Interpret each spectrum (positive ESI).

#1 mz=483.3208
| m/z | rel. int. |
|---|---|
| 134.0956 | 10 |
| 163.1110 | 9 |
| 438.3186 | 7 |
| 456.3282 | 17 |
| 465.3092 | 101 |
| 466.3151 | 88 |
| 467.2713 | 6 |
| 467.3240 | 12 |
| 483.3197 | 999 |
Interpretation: Tentative composition C29H43N2O4+. Estimated probability 0.61. Retention 382 s.
Annotated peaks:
  134.0956: C9H12N+
  163.1110: C11H15O+
  465.3092: C29H41N2O3+ (H2O lost)
  466.3151: C29H42N2O3+•
  483.3197: precursor

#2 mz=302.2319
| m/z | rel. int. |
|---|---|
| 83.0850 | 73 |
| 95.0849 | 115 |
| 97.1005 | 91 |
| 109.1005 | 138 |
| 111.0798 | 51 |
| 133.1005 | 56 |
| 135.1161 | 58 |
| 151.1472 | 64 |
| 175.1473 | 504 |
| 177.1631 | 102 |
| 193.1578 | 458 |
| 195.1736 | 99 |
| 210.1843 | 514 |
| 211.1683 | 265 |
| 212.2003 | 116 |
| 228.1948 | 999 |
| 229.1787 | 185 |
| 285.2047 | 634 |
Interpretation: Ion formula C16H32NO4+; adduct and structure open. Estimated probability 0.93. Retention 390 s.
Annotated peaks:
  83.0850: C6H11+
  95.0849: C7H11+
  97.1005: C7H13+
  109.1005: C8H13+
  111.0798: C7H11O+
  133.1005: C10H13+
  135.1161: C10H15+
  151.1472: C11H19+
  175.1473: C13H19+
  177.1631: C13H21+
  193.1578: C13H21O+
  195.1736: C13H23O+
  210.1843: C13H24NO+ (C3H8O3 lost)
  211.1683: C13H23O2+ (C3H9NO2 lost)
  212.2003: C13H26NO+ (C3H6O3 lost)
  228.1948: C13H26NO2+ (C3H6O2 lost)
  229.1787: C13H25O3+ (C3H7NO lost)
  285.2047: C16H29O4+ (NH3 lost)

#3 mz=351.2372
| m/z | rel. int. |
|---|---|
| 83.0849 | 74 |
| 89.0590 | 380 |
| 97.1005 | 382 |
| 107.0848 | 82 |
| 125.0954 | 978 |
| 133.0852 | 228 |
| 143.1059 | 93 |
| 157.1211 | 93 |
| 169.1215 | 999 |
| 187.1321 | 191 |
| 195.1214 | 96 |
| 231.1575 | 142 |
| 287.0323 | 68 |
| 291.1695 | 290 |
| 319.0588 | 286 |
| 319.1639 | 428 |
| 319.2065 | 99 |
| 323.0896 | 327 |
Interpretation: Likely formula C17H34O7 ([M+H]+, ion C17H35O7+). Likely class: Fatty Acyls. Estimated probability 0.95. Retention 393 s.
Annotated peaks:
  83.0849: C6H11+
  89.0590: C4H9O2+
  97.1005: C7H13+
  107.0848: C8H11+
  125.0954: C8H13O+
  133.0852: C6H13O3+
  143.1059: C8H15O2+
  157.1211: C9H17O2+
  169.1215: C10H17O2+
  187.1321: C10H19O3+
  195.1214: C8H19O5+
  231.1575: C12H23O4+

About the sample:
Source given for the study: environmental samples
Instrument: LTQ Orbitrap Elite
Material: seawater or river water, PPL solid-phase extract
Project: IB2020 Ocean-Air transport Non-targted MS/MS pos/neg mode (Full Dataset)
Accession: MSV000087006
